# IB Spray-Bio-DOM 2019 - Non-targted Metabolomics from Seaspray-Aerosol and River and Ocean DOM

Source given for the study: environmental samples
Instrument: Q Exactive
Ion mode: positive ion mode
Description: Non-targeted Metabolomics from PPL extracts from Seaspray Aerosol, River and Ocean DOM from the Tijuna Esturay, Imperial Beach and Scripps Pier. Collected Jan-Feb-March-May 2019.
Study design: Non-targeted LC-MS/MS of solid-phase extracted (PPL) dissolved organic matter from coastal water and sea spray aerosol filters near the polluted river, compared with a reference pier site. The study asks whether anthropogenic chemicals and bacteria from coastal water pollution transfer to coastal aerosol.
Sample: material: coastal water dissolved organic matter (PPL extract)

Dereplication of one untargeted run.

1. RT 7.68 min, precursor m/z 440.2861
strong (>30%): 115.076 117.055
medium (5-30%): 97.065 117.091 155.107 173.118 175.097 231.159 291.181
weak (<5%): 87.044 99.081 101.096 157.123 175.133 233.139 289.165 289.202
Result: C20H42NO9+; most likely C20H38O9 as [M+NH4]+. No structure assigned.
Peak formulas, by exact mass: 291.181: C14H27O6+; 233.139: C11H21O5+; 231.159: C12H23O4+; 175.097: C8H15O4+; 173.118: C9H17O3+; 155.107: C9H15O2+; 117.091: C6H13O2+; 117.055: C5H9O3+; 115.076: C6H11O2+; 97.065: C6H9O+

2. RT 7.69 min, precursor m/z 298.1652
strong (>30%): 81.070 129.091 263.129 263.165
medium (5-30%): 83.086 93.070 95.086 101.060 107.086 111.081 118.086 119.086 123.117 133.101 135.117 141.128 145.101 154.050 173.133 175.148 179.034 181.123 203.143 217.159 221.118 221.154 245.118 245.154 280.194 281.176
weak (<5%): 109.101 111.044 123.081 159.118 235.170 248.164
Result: C15H24NO5+; most likely C15H20O5 as [M+NH4]+. No structure assigned.
Peak formulas, by exact mass: 263.129: C15H19O4+ (loss of H2O + NH3); 245.118: C15H17O3+ (loss of 2 H2O + NH3); 221.154: C14H21O2+ (loss of CH3NO3); 221.118: C13H17O3+ (loss of C2H7NO2); 203.143: C14H19O+ (loss of CH5NO4); 181.123: C11H17O2+; 175.148: C13H19+; 173.133: C13H17+; 159.118: C12H15+; 154.050: C7H8NO3+; 145.101: C11H13+; 141.128: C9H17O+; 135.117: C10H15+; 133.101: C10H13+; 129.091: C7H13O2+; 123.117: C9H15+; 123.081: C8H11O+; 119.086: C9H11+; 111.081: C7H11O+; 111.044: C6H7O2+; 109.101: C8H13+; 107.086: C8H11+; 101.060: C5H9O2+; 95.086: C7H11+; 93.070: C7H9+; 83.086: C6H11+; 81.070: C6H9+

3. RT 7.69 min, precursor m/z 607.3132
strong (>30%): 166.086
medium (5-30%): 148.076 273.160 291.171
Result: Composition C33H43N4O7+; not identified further. Likely class: Tetrapyrroles and derivatives.
Peak formulas, by exact mass: 291.171: C16H23N2O3+; 273.160: C16H21N2O2+; 166.086: C9H12NO2+; 148.076: C9H10NO+

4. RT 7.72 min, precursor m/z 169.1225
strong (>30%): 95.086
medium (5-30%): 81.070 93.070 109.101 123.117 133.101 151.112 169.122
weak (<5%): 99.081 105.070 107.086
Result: C10H17O2+; most likely C10H16O2 as [M+H]+. No structure assigned.
Structure candidates for C10H16O2 [M+H]+, most likely first: 0.25 3,6-dimethyl-octahydro-1-benzofuran-2-one, CC1CCC2C(C1)OC(=O)C2C; 0.13 Iridomyrmecin, CC1CCC2C(C)C(=O)OCC12; 0.03 2-[(1R)-4-methylcyclohex-3-en-1-yl]propanoic acid, CC1=CCC(C(C)C(=O)O)CC1; 0.03 CC(C)=CCC1CC(C)C(=O)O1 (in silico); 0.56 not listed
Peak formulas, by exact mass: 169.122: precursor; 151.112: C10H15O+ (loss of H2O); 133.101: C10H13+ (loss of 2 H2O); 123.117: C9H15+ (loss of CH2O2); 109.101: C8H13+ (loss of C2H4O2); 95.086: C7H11+ (loss of C3H6O2); 93.070: C7H9+ (loss of C3H8O2); 81.070: C6H9+ (loss of C4H8O2)

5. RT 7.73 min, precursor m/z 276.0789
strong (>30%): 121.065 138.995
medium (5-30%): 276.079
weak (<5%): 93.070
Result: Composition C15H15ClNO2+; not identified further. Likely class: Benzene and substituted derivatives.
Peak formulas, by exact mass: 276.079: precursor; 138.995: C7H4ClO+; 121.065: C8H9O+

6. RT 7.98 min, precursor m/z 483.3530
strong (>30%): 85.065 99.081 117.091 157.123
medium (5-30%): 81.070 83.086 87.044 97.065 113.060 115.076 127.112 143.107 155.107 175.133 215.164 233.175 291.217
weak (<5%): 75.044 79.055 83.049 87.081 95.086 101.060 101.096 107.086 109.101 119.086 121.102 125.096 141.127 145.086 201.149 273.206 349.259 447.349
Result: C24H51O9+; most likely C24H50O9 as [M+H]+. No structure assigned. Likely class: Organooxygen compounds.
Structure candidates for C24H50O9 [M+H]+, most likely first: 0.10 PPG (8), CC(O)COC(C)COC(C)COC(C)COC(C)COC(C)COC(C)COC(C)CO; 0.04 OCCCOCCCOCCCOCCCOCCCOCCCOCCCOCCCO; 0.86 not listed
Peak formulas, by exact mass: 291.217: C15H31O5+; 233.175: C12H25O4+; 215.164: C12H23O3+; 175.133: C9H19O3+; 157.123: C9H17O2+; 155.107: C9H15O2+; 143.107: C8H15O2+; 141.127: C9H17O+; 127.112: C8H15O+; 117.091: C6H13O2+; 115.076: C6H11O2+; 113.060: C6H9O2+; 101.060: C5H9O2+; 99.081: C6H11O+; 97.065: C6H9O+; 87.044: C4H7O2+; 85.065: C5H9O+; 83.086: C6H11+; 81.070: C6H9+

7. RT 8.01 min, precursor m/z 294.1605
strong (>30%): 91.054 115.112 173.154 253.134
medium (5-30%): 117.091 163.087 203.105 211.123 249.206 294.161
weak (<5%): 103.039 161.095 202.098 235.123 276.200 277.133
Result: Composition C18H20N3O+; not identified further.
Peak formulas, by exact mass: 294.161: precursor; 253.134: C16H17N2O+ (loss of C2H3N); 211.123: C14H15N2+ (loss of C4H5NO); 202.098: C11H12N3O+ (loss of C7H8); 163.087: C9H11N2O+; 91.054: C7H7+

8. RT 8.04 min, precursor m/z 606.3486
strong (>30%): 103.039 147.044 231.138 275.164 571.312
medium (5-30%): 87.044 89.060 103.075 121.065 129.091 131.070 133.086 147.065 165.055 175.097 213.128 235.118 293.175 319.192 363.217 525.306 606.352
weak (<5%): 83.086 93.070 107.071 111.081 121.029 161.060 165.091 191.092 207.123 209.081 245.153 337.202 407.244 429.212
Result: C29H52NO12+; most likely C29H48O12 as [M+NH4]+. No structure assigned.
Peak formulas, by exact mass: 606.352: precursor; 571.312: C29H47O11+ (loss of H2O + NH3); 525.306: C28H45O9+ (loss of CH7NO3); 337.202: C19H29O5+; 319.192: C19H27O4+; 293.175: C17H25O4+; 275.164: C17H23O3+; 245.153: C16H21O2+; 235.118: C10H19O6+; 231.138: C15H19O2+; 213.128: C15H17O+; 191.092: C8H15O5+; 175.097: C8H15O4+; 165.055: C9H9O3+; 147.065: C6H11O4+; 147.044: C9H7O2+; 133.086: C6H13O3+; 131.070: C6H11O3+; 129.091: C7H13O2+; 121.065: C8H9O+; 103.075: C5H11O2+; 103.039: C4H7O3+; 89.060: C4H9O2+; 87.044: C4H7O2+; 83.086: C6H11+

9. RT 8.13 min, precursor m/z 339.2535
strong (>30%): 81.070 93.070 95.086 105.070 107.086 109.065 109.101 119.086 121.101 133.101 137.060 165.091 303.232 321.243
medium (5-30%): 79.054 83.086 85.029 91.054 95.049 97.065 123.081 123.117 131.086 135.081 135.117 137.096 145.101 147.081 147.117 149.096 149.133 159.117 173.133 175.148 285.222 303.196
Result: C20H35O4+; most likely C20H34O4 as [M+H]+. No structure assigned.
Peak formulas, by exact mass: 321.243: C20H33O3+ (loss of H2O); 303.232: C20H31O2+ (loss of 2 H2O); 285.222: C20H29O+ (loss of 3 H2O); 175.148: C13H19+; 173.133: C13H17+; 165.091: C10H13O2+; 159.117: C12H15+; 149.133: C11H17+; 149.096: C10H13O+; 147.117: C11H15+; 147.081: C10H11O+; 145.101: C11H13+; 137.096: C9H13O+; 137.060: C8H9O2+; 135.117: C10H15+; 135.081: C9H11O+; 133.101: C10H13+; 131.086: C10H11+; 123.117: C9H15+; 123.081: C8H11O+; 121.101: C9H13+; 119.086: C9H11+; 109.101: C8H13+; 109.065: C7H9O+; 107.086: C8H11+; 105.070: C8H9+; 97.065: C6H9O+; 95.086: C7H11+; 95.049: C6H7O+; 93.070: C7H9+; 91.054: C7H7+; 85.029: C4H5O2+; 83.086: C6H11+; 81.070: C6H9+; 79.054: C6H7+

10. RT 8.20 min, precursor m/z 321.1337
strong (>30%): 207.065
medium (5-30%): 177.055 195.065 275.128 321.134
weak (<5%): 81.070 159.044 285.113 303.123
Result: Putatively mycophenolic acid (C17H20O6, [M+H]+): C(CC(C)=CCc1c(O)c2c(c(C)c1OC)COC2=O)C(=O)O. (Organoheterocyclic compounds / Isocoumarans).
Peak formulas, by exact mass: 321.134: precursor; 303.123: C17H19O5+ (loss of H2O); 285.113: C17H17O4+ (loss of 2 H2O); 275.128: C16H19O4+ (loss of CH2O2); 207.065: C11H11O4+; 195.065: C10H11O4+; 177.055: C10H9O3+; 159.044: C10H7O2+; 81.070: C6H9+

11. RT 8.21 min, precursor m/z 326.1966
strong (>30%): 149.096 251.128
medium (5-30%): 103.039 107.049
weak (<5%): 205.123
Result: Ion formula probably C17H28NO5+.
Peak formulas, by exact mass: 251.128: C14H19O4+ (loss of C3H9NO); 149.096: C10H13O+; 107.049: C7H7O+; 103.039: C4H7O3+

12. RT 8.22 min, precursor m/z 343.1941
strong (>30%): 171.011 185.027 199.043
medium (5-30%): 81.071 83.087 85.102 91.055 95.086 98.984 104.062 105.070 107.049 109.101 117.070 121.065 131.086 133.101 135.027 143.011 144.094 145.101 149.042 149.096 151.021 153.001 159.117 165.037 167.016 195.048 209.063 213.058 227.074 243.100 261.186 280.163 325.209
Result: C18H31O4S+; most likely C18H30O4S as [M+H]+. No structure assigned.
Structure candidates for C18H30O4S [M+H]+, most likely first: 0.13 O=S(=O)(O)c1ccc(CCCCCCCCCCCCO)cc1 (in silico); 0.87 not listed
Peak formulas, by exact mass: 261.186: C17H25O2+ (loss of CH6O2S); 227.074: C11H15O3S+; 213.058: C10H13O3S+; 199.043: C9H11O3S+; 185.027: C8H9O3S+; 171.011: C7H7O3S+; 167.016: C8H7O2S+; 165.037: C9H9OS+; 159.117: C12H15+; 153.001: C7H5O2S+; 151.021: C8H7OS+; 149.096: C10H13O+; 149.042: C9H9S+; 145.101: C11H13+; 135.027: C8H7S+; 133.101: C10H13+; 131.086: C10H11+; 121.065: C8H9O+; 117.070: C9H9+; 109.101: C8H13+; 107.049: C7H7O+; 105.070: C8H9+; 95.086: C7H11+

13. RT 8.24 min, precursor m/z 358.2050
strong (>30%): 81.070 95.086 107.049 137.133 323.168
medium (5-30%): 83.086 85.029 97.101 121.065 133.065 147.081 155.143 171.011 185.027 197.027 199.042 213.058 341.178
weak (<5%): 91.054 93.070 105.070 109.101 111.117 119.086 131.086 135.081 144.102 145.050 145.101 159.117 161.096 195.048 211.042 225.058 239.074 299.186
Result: Composition C18H32NO4S+; not identified further.
Peak formulas, by exact mass: 341.178: C18H29O4S+ (loss of NH3); 323.168: C18H27O3S+ (loss of H2O + NH3); 213.058: C10H13O3S+; 199.042: C9H11O3S+; 195.048: C10H11O2S+; 185.027: C8H9O3S+; 171.011: C7H7O3S+; 161.096: C11H13O+; 155.143: C10H19O+; 147.081: C10H11O+; 137.133: C10H17+; 133.065: C9H9O+; 131.086: C10H11+; 121.065: C8H9O+; 107.049: C7H7O+; 97.101: C7H13+; 95.086: C7H11+; 85.029: C4H5O2+; 83.086: C6H11+; 81.070: C6H9+

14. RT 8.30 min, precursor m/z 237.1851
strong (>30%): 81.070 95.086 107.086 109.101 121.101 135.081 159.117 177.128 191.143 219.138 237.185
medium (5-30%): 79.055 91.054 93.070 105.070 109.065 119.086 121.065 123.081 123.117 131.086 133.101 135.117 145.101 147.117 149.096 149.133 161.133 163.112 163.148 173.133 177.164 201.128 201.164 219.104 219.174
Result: Composition C15H25O2+; not identified further.
Peak formulas, by exact mass: 237.185: precursor; 219.174: C15H23O+ (loss of H2O); 201.164: C15H21+ (loss of 2 H2O); 191.143: C13H19O+ (loss of C2H6O); 177.164: C13H21+ (loss of C2H4O2); 177.128: C12H17O+ (loss of C3H8O); 173.133: C13H17+ (loss of C2H8O2); 163.148: C12H19+ (loss of C3H6O2); 163.112: C11H15O+ (loss of C4H10O); 161.133: C12H17+ (loss of C3H8O2); 159.117: C12H15+ (loss of C3H10O2); 149.133: C11H17+ (loss of C4H8O2); 149.096: C10H13O+ (loss of C5H12O); 147.117: C11H15+ (loss of C4H10O2); 135.117: C10H15+; 135.081: C9H11O+; 133.101: C10H13+; 123.117: C9H15+; 123.081: C8H11O+; 121.101: C9H13+; 121.065: C8H9O+; 119.086: C9H11+; 109.101: C8H13+; 109.065: C7H9O+; 107.086: C8H11+; 105.070: C8H9+; 95.086: C7H11+; 93.070: C7H9+; 91.054: C7H7+; 81.070: C6H9+; 79.055: C6H7+

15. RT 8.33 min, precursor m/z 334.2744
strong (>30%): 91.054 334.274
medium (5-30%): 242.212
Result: C21H36NO2+; most likely C21H36NO2 as [M]+. No structure assigned. Likely class: Benzene and substituted derivatives.
Structure candidates for C21H36NO2 [M]+, most likely first: 0.19 C[N+](C)(CCCCCCCCCCCC(=O)O)Cc1ccccc1 (in silico); 0.05 benzyl-(2-decoxy-2-oxoethyl)-dimethylazanium, CCCCCCCCCCOC(=O)C[N+](C)(C)Cc1ccccc1; 0.76 not listed
Peak formulas, by exact mass: 334.274: precursor; 242.212: C14H28NO2+ (loss of C7H8); 91.054: C7H7+

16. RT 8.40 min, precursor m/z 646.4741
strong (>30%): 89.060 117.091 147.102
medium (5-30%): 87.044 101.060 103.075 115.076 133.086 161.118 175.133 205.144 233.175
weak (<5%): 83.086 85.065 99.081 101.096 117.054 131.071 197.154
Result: C31H68NO12+; most likely C31H64O12 as [M+NH4]+. No structure assigned.
Structure candidates for C31H64O12 [M+NH4]+, most likely first: 0.13 CC(CO)OCC(C)OCC(C)OCC(C)OCC(C)OCC(C)OCC(C)OCC(C)OCC(C)OCCOCCO (in silico); 0.06 COCC(O)COC(C)COC(C)COC(C)COC(C)COC(C)COC(C)COC(C)COC(C)COC(C)CO; 0.03 CC(O)COC(C)COC(C)COC(C)COC(C)COC(C)COC(C)COC(C)COC(C)COCCOCCO (in silico); 0.78 not listed
Peak formulas, by exact mass: 233.175: C12H25O4+; 205.144: C10H21O4+; 197.154: C12H21O2+; 175.133: C9H19O3+; 161.118: C8H17O3+; 147.102: C7H15O3+; 133.086: C6H13O3+; 117.091: C6H13O2+; 115.076: C6H11O2+; 103.075: C5H11O2+; 101.060: C5H9O2+; 89.060: C4H9O2+; 87.044: C4H7O2+

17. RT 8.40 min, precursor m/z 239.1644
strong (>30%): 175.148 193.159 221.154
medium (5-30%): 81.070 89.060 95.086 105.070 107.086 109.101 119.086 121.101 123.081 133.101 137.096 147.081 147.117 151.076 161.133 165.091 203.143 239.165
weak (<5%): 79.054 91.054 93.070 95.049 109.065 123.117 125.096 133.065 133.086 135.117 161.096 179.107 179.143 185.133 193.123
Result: 3,4-Dimethyl-5-pentyl-2-furanpropanoic acid, C14H22O3, [M+H]+, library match (level 2). SMILES CCCCCc1oc(CCC(=O)O)c(C)c1C. Compound class: Lipids and lipid-like molecules / Fatty Acyls.
Peak formulas, by exact mass: 239.165: precursor; 221.154: C14H21O2+ (loss of H2O); 203.143: C14H19O+ (loss of 2 H2O); 193.159: C13H21O+ (loss of CH2O2); 175.148: C13H19+ (loss of CH2O2 + H2O); 165.091: C10H13O2+ (loss of C4H10O); 151.076: C9H11O2+ (loss of C5H12O); 147.117: C11H15+ (loss of C3H8O3); 137.096: C9H13O+; 133.101: C10H13+; 123.117: C9H15+; 123.081: C8H11O+; 119.086: C9H11+; 109.101: C8H13+; 109.065: C7H9O+; 107.086: C8H11+; 105.070: C8H9+; 95.086: C7H11+; 93.070: C7H9+; 91.054: C7H7+; 81.070: C6H9+; 79.054: C6H7+

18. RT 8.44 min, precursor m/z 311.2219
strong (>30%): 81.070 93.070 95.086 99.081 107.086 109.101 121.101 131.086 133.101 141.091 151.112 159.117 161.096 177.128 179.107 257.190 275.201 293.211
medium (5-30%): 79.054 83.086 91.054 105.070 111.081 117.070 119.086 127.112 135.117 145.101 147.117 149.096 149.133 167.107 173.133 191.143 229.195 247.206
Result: Composition C18H31O4+; not identified further.
Peak formulas, by exact mass: 293.211: C18H29O3+ (loss of H2O); 275.201: C18H27O2+ (loss of 2 H2O); 257.190: C18H25O+ (loss of 3 H2O); 247.206: C17H27O+ (loss of CH2O2 + H2O); 229.195: C17H25+ (loss of CH6O4); 191.143: C13H19O+; 179.107: C11H15O2+; 177.128: C12H17O+; 167.107: C10H15O2+; 161.096: C11H13O+; 159.117: C12H15+; 151.112: C10H15O+; 149.133: C11H17+; 149.096: C10H13O+; 147.117: C11H15+; 145.101: C11H13+; 141.091: C8H13O2+; 135.117: C10H15+; 133.101: C10H13+; 131.086: C10H11+; 127.112: C8H15O+; 121.101: C9H13+; 119.086: C9H11+; 117.070: C9H9+; 111.081: C7H11O+; 109.101: C8H13+; 107.086: C8H11+; 105.070: C8H9+; 99.081: C6H11O+; 95.086: C7H11+; 93.070: C7H9+; 91.054: C7H7+; 83.086: C6H11+; 81.070: C6H9+; 79.054: C6H7+
